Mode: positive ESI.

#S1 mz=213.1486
- 79.0548	9 "C6H7+"
- 81.0705	21 "C6H9+"
- 83.0497	4 "C5H7O+"
- 83.0861	15 "C6H11+"
- 85.0654	5 "C5H9O+"
- 87.0446	9 "C4H7O2+"
- 91.0546	4 "C7H7+"
- 93.0704	17 "C7H9+"
- 95.0860	12 "C7H11+"
- 97.0653	73 "C6H9O+"
- 97.1017	33 "C7H13+"
- 107.0859	17 "C8H11+"
- 109.0649	2
- 109.1015	16 "C8H13+"
- 111.0806	5 "C7H11O+"
- 117.0701	4 "C9H9+ loss of C3H12O3"
- 119.0858	2 "C9H11+ loss of C3H10O3"
- 121.1014	6 "C9H13+ loss of C3H8O3"
- 125.0963	26 "C8H13O+ loss of C4H8O2"
- 131.0856	4 "C10H11+ loss of C2H10O3"
- 133.1015	5 "C10H13+ loss of C2H8O3"
- 135.0803	4
- 135.1172	9 "C10H15+ loss of C2H6O3"
- 147.0493	5
- 149.1327	11 "C11H17+ loss of CH2O2 + H2O"
- 153.0910	3
- 159.1166	6 "C12H15+ loss of 3 H2O"
- 167.1432	3 "C11H19O+ loss of CH2O2"
- 177.1275	12 "C12H17O+ loss of 2 H2O"
- 177.1634	3
- 181.0441	3
- 189.1127	5
- 195.1381	45 "C12H19O2+ loss of H2O"
- 213.1484	100 "C12H21O3+ precursor"
Annotation: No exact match. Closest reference: Brassylic acid, O=C(O)CCCCCCCCCCCC(=O)O ([M+H-H2O]+ 227.1642), shifted by -14.0157 (-CH2). That gives C12H21O3+. The formula is firmer than the structure. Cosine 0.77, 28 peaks. Eluted at 227 s.

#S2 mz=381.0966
- 191.0854	4 "C15H11+"
- 219.0804	5 "C16H11O+"
- 237.0908	4
- 247.0753	44 "C17H11O2+"
- 251.0701	7 "C16H11O3+"
- 265.0858	12 "C17H13O3+"
- 275.0701	40 "C18H11O3+"
- 293.0807	10 "C18H13O4+ loss of C3H4O3"
- 303.0651	100 "C19H11O4+ loss of C2H6O3"
- 307.0963	34 "C19H15O4+ loss of C2H2O3"
- 321.0757	13 "C19H13O5+ loss of C2H4O2"
- 331.0602	5 "C20H11O5+ loss of CH6O2"
- 335.0911	3
- 349.0704	5 "C20H13O6+ loss of CH4O"
- 363.0864	4 "C21H15O6+ loss of H2O"
Annotation: Best ion formula, uncertain: C21H17O7+. Eluted at 227 s.

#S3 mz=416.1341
- 247.0752	21 "C17H11O2+"
- 251.0701	7 "C16H11O3+"
- 265.0857	10 "C17H13O3+"
- 275.0700	31 "C18H11O3+"
- 293.0806	8 "C18H13O4+"
- 303.0650	100 "C19H11O4+"
- 307.0961	58
- 319.0958	3
- 321.0754	14
- 331.0598	5 "C20H11O5+ loss of CH11NO3"
- 335.0911	7 "C20H15O5+ loss of CH7NO3"
- 349.0704	10 "C20H13O6+ loss of CH9NO2"
- 363.0860	8
- 381.0966	12 "C21H17O7+ loss of H2O + NH3"
Annotation: Ion C21H22NO8+, likely [M+NH4]+ of C21H18O8; structure open. Eluted at 226 s.
Ranked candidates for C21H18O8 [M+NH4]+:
  Auramycinone, COC(=O)C1c2cc3c(c(O)c2C(O)CC1(C)O)C(=O)c1c(O)cccc1C3=O 0.36
  COC(=O)C1(C)c2cc3c(c(O)c2C(O)CC1O)C(=O)c1c(O)cccc1C3=O 0.13
  COC(=O)C1c2cc3c(c(O)c2C(O)CC1CO)C(=O)c1c(O)cccc1C3=O 0.04
  other 0.47

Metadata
Species: Stachytarpheta cayennensis
Acquired on: Q Exactive
Extract: methanol-water (4:1)
Latitude and longitude as deposited: 21.64 N, 158.06 W
Method: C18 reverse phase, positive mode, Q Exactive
Material: plant
Study: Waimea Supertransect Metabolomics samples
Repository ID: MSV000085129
